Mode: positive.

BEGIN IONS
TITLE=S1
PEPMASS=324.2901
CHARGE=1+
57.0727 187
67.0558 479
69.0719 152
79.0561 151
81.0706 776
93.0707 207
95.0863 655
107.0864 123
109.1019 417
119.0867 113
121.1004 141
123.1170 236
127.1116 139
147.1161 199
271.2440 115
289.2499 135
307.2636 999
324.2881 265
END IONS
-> The ion is C20H38NO2+. RT 7.6 min.

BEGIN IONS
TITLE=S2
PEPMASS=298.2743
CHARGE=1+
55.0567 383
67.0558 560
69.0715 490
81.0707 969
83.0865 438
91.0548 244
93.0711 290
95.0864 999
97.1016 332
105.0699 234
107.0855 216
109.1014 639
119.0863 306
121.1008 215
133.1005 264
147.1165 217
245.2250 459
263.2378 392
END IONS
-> The ion is C18H36NO2+. RT 7.6 min.

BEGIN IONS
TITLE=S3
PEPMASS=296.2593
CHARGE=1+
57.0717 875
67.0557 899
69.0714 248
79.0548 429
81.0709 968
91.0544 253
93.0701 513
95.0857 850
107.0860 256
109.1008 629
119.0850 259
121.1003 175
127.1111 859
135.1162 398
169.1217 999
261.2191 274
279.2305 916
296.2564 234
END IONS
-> The ion is C18H34NO2+. RT 7.0 min.

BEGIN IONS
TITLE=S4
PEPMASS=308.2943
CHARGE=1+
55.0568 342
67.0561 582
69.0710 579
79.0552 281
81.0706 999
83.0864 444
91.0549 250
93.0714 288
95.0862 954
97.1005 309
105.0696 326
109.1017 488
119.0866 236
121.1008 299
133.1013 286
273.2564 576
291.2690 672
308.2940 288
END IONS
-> The ion is C20H38NO+. RT 7.4 min.

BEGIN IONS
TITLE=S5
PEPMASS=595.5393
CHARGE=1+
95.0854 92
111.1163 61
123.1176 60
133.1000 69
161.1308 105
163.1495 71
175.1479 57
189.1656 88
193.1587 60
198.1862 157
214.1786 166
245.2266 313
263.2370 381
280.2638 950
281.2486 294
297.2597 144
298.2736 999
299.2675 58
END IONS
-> The ion is C36H71N2O4+. RT 7.4 min.

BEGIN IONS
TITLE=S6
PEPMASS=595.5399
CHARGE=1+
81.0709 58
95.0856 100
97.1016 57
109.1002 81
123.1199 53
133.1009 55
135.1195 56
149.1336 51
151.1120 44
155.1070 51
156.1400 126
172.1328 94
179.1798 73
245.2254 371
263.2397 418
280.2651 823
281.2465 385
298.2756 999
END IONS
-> The ion is C36H71N2O4+. RT 7.5 min.

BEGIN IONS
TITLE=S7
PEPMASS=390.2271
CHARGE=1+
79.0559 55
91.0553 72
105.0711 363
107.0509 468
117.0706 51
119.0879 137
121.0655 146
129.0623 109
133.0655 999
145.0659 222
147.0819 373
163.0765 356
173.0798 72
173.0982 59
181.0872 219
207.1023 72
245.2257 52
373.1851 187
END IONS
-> The ion is C22H32NO5+. RT 7.2 min.

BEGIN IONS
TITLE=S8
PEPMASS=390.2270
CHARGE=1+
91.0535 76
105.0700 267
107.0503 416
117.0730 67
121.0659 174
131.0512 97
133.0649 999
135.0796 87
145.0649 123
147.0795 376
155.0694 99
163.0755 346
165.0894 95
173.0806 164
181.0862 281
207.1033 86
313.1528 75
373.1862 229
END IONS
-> The ion is C22H32NO5+. RT 7.6 min.

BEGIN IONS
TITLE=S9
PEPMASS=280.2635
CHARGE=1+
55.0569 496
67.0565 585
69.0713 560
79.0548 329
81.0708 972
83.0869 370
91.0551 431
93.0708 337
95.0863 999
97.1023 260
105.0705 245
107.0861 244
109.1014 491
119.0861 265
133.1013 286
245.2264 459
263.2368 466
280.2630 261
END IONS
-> The ion is C18H34NO+. Class: Fatty Acyls. RT 7.6 min.

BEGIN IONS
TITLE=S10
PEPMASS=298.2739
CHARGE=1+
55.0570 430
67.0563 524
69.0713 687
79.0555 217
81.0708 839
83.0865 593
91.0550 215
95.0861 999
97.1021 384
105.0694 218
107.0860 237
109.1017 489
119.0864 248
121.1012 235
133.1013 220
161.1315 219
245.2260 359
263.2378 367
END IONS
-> The ion is C18H36NO2+. RT 7.4 min.

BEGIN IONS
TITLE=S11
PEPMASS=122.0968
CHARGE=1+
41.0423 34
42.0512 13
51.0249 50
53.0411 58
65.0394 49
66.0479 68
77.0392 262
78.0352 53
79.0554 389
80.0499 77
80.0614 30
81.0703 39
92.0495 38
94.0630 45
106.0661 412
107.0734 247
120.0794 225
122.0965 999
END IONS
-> Likely formula C8H11N ([M+H]+, ion C8H12N+). Class: Pyridines and derivatives. RT 7.6 min.
Chance of each structure for C8H11N [M+H]+: 2,4,6-Trimethylpyridine, Cc1cc(C)nc(C)c1: 0.28 | 2,3,6-trimethylpyridine, Cc1ccc(C)c(C)n1: 0.06 | 2,3,5-Trimethylpyridine, Cc1cnc(C)c(C)c1: 0.04 | not listed: 0.62

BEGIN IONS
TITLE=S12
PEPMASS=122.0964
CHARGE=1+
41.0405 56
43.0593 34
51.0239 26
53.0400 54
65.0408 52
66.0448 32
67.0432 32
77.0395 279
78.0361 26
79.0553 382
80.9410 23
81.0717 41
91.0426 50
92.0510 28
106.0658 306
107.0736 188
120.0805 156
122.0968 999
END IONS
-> Likely formula C8H11N ([M+H]+, ion C8H12N+). Class: Pyridines and derivatives. RT 7.2 min.
Chance of each structure for C8H11N [M+H]+: 2,4,6-Trimethylpyridine, Cc1cc(C)nc(C)c1: 0.28 | 2,3,6-trimethylpyridine, Cc1ccc(C)c(C)n1: 0.06 | 2,3,5-Trimethylpyridine, Cc1cnc(C)c(C)c1: 0.04 | not listed: 0.62

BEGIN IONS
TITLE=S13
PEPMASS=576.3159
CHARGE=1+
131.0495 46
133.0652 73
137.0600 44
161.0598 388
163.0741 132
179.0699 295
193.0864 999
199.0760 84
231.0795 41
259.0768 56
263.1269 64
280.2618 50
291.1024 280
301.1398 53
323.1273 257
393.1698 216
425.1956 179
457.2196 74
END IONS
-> Likely formula C31H42O9 ([M+NH4]+, ion C31H46NO9+). RT 7.1 min.
Chance of each structure for C31H42O9 [M+NH4]+: COc1cc(C(OC)C(COC(=O)CC(C)C)Oc2ccc(C=CCOC(=O)CC(C)C)cc2OC)ccc1O: 0.13 | not listed: 0.87

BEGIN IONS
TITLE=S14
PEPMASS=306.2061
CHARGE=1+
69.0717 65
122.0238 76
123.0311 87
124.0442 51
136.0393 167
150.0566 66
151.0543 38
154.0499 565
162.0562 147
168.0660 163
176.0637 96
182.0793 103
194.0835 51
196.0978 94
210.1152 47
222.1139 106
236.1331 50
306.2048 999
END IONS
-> Likely formula C18H27NO3 ([M+H]+, ion C18H28NO3+). RT 7.4 min.
Chance of each structure for C18H27NO3 [M+H]+: C=CC1(C)CC(C)CC(C)C1c1c(OC)ccn(OC)c1=O: 0.09 | CCC1Oc2ccn(OC)c(=O)c2C2C(C)CC(C)CC12C (in silico): 0.09 | C=CC1(C)CC(C)CC(C)C1c1c(OC)n(OC)ccc1=O: 0.04 | CCCC1Oc2ccn(O)c(=O)c2C2C(C)CC(C)CC12C (in silico): 0.03 | not listed: 0.75

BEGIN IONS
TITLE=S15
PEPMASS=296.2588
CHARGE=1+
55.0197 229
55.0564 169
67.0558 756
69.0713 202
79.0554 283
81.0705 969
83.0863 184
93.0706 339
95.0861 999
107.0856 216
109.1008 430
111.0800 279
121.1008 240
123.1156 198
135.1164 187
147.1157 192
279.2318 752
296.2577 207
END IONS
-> The ion is C18H34NO2+. RT 6.8 min.

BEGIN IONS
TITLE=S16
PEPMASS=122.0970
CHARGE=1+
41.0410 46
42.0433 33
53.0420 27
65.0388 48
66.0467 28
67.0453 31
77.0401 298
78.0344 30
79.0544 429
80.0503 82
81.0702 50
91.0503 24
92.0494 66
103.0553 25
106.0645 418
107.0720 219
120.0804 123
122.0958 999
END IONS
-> Likely formula C8H11N ([M+H]+, ion C8H12N+). Class: Pyridines and derivatives. RT 7.5 min.
Chance of each structure for C8H11N [M+H]+: 2,4,6-Trimethylpyridine, Cc1cc(C)nc(C)c1: 0.28 | 2,3,6-trimethylpyridine, Cc1ccc(C)c(C)n1: 0.06 | 2,3,5-Trimethylpyridine, Cc1cnc(C)c(C)c1: 0.04 | not listed: 0.62

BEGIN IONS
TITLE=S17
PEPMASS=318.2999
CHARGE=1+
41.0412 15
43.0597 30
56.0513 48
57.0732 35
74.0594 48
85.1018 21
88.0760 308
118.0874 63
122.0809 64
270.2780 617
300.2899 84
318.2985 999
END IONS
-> The ion is C18H40NO3+. RT 6.7 min.
Chance of each structure for C18H39NO3 [M+H]+: N,N-bis(2-hydroxyethyl)tetradecan-1-amine oxide, CCCCCCCCCCCCCC[N+]([O-])(CCO)CCO: 0.27 | not listed: 0.73

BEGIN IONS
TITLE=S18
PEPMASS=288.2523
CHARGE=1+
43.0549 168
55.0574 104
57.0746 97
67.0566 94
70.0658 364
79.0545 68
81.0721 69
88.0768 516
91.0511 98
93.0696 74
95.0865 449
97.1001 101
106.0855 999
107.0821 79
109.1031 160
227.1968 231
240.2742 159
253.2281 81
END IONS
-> [M+H]+ of C16H33NO3. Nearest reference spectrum Lauryl diethanolamide, CCCCCCCCCCCC(=O)N(CCO)CCO; the fit is partial, so an isomer is as likely. Chain isomers are possible. (Lipids and lipid-like molecules / Fatty Acyls). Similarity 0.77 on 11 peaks. RT 6.9 min.

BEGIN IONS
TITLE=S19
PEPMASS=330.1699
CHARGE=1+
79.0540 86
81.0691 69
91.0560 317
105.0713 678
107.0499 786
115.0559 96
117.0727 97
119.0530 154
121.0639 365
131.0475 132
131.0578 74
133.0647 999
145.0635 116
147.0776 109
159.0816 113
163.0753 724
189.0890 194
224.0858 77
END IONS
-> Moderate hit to 2,2`-{Methylenebis[(4,1-phenylene)oxymethylene]}bis(oxirane), c1cc(OCC2CO2)ccc1Cc1ccc(OCC2CO2)cc1; C19H20O4 as [M+NH4]+. The formula is firmer than the structure. RT 7.5 min.

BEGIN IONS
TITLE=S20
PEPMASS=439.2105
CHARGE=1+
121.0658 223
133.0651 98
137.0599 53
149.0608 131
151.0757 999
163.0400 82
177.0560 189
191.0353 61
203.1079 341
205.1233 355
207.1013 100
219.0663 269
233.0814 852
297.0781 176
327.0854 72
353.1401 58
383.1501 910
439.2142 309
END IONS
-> Likely formula C26H30O6 ([M+H]+, ion C26H31O6+). RT 7.4 min.

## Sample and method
MS platform: TripleTOF 5600
Sample metadata: method: positive mode, TripleTOF 5600; run type: pooled QC
Study: Nitrogen deposition soil samples
Accession: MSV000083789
